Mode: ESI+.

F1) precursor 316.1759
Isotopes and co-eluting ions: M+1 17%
[60.0808,15] C3H10N+,[81.0699,11] C6H9+,[85.0285,100] C4H5O2+,[95.0856,6] C7H11+,[109.0649,14] C7H9O+,[127.0754,14] C7H11O2+,[137.0598,91] C8H9O2+,[138.0630,9],[144.1022,9] C7H14NO2+,[155.0704,31] C8H11O3+,[158.1178,15] C8H16NO2+,[173.0815,6] C8H13O4+,[211.0968,10] C11H15O4+,[239.0918,17] C12H15O5+ (loss of C3H11NO),[257.1022,19] C12H17O6+ (loss of C3H9N),[316.1760,52] C15H26NO6+ precursor
Assignment: [M+H]+ of CAR 8:2;O2, C15H25NO6 (rule-based lipid annotation). Only the carbons, unsaturation and extra oxygens of the chain are known. RT 308 s. Energy setting: 35.

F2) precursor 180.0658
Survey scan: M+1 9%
[105.0336,100] C7H5O+ (loss of C2H5NO2),[106.0369,8]
Assignment: Composition C9H10NO3+; not identified further. Class: Benzene and substituted derivatives. RT 309 s. Energy setting: 35.

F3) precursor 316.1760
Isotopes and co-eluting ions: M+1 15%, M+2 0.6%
[60.0809,16] C3H10N+,[74.0965,5] C4H12N+,[81.0700,8] C6H9+,[85.0285,100] C4H5O2+,[86.0319,4],[95.0856,9] C7H11+,[109.0648,18] C7H9O+,[127.0755,14] C7H11O2+,[137.0599,96] C8H9O2+,[138.0632,7],[144.1021,6] C7H14NO2+,[155.0705,32] C8H11O3+,[158.1177,32] C8H16NO2+,[173.0813,6] C8H13O4+,[211.0970,12] C11H15O4+,[239.0920,17] C12H15O5+ (loss of C3H11NO),[257.1024,16] C12H17O6+ (loss of C3H9N),[316.1760,54] C15H26NO6+ precursor
Assignment: Lipid: CAR 8:2;O2 (C15H25NO6, [M+H]+). RT 309 s. Energy setting: 35.

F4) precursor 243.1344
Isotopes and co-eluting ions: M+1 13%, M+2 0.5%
[69.0699,19] C5H9+,[83.0604,5] C4H7N2+,[84.0445,10] C4H6NO+,[97.0649,7] C6H9O+,[101.0710,10] C4H9N2O+,[114.0914,13] C6H12NO+,[129.0660,18] C5H9N2O2+,[130.0499,100] C5H8NO3+,[131.0533,6],[147.0765,32] C5H11N2O3+ (loss of C6H8O),[226.1077,9] C11H16NO4+ (loss of NH3),[243.1342,11] C11H19N2O4+ precursor
Assignment: Ion C11H19N2O4+, likely [M+H]+ of C11H18N2O4; structure open. Class: Carboxylic acids and derivatives. RT 309 s. Energy setting: 35.

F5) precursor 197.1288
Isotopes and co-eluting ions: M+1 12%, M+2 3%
[69.0699,5] C5H9+,[84.0444,17] C4H6NO+,[84.0808,29] C5H10N+,[114.0914,14] C6H12NO+ (loss of C4H5NO),[130.0864,15] C6H12NO2+ (loss of C4H5N),[134.0965,100] C9H12N+ (loss of CH5NO2),[135.0998,10],[152.1072,31] C9H14NO+ (loss of CH3NO),[156.0481,4],[179.1545,18],[180.1020,11] C10H14NO2+ (loss of NH3),[197.1285,31] C10H17N2O2+ precursor
Assignment: Composition C10H17N2O2+; not identified further. RT 309 s. Energy setting: 35.
Chance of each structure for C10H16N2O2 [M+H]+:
16% alpha-Amino-1H-pyrrole-1-hexanoic acid, NC(CCCCn1cccc1)C(=O)O
4% Amyclenomycin, NC1C=CC(CCC(N)C(=O)O)C=C1
80% not listed

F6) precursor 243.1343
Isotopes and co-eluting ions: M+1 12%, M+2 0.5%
[69.0699,17] C5H9+,[83.0604,5] C4H7N2+,[84.0444,10] C4H6NO+,[97.0648,8] C6H9O+,[101.0710,9] C4H9N2O+,[114.0914,13] C6H12NO+,[129.0659,18] C5H9N2O2+,[130.0499,100] C5H8NO3+,[131.0533,5],[147.0765,31] C5H11N2O3+ (loss of C6H8O),[226.1077,9] C11H16NO4+ (loss of NH3),[243.1341,10] C11H19N2O4+ precursor
Assignment: Ion C11H19N2O4+, likely [M+H]+ of C11H18N2O4; structure open. Class: Carboxylic acids and derivatives. RT 310 s. Energy setting: 35.

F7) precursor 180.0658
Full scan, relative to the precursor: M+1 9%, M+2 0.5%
[105.0336,100] C7H5O+ (loss of C2H5NO2),[106.0370,8]
Assignment: Composition C9H10NO3+; not identified further. Class: Benzene and substituted derivatives. RT 310 s. Energy setting: 35.

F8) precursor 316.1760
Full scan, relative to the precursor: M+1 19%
[60.0808,23] C3H10N+,[74.0966,8] C4H12N+,[81.0700,4] C6H9+,[85.0285,84] C4H5O2+,[95.0857,10] C7H11+,[109.0649,15] C7H9O+,[127.0757,7] C7H11O2+,[137.0598,100] C8H9O2+,[138.0632,11],[144.1022,7] C7H14NO2+,[155.0704,18] C8H11O3+,[158.1177,25] C8H16NO2+,[211.0967,16] C11H15O4+,[239.0919,12] C12H15O5+ (loss of C3H11NO),[239.1283,5] C13H19O4+ (loss of C2H7NO2),[257.1024,11] C12H17O6+ (loss of C3H9N),[316.1760,44] C15H26NO6+ precursor
Assignment: Fragments are those of a acylcarnitine. Mass fits CAR 8:2;O2, C15H25NO6, as [M+H]+. Only the carbons, unsaturation and extra oxygens of the chain are known. RT 310 s. Energy setting: 35.

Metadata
Instrument: Thermo Orbitrap Exploris 480
Study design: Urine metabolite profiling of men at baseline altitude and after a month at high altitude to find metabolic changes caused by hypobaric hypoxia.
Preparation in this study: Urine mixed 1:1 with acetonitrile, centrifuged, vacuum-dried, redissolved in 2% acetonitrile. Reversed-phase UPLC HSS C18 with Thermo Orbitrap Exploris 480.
Run details: run type: pooled QC; chromatography: Reversed phase; ACQUITY UPLC HSS C18 (100 x 2.1mm,1.8um); sample source: Solvent Mixture
Title: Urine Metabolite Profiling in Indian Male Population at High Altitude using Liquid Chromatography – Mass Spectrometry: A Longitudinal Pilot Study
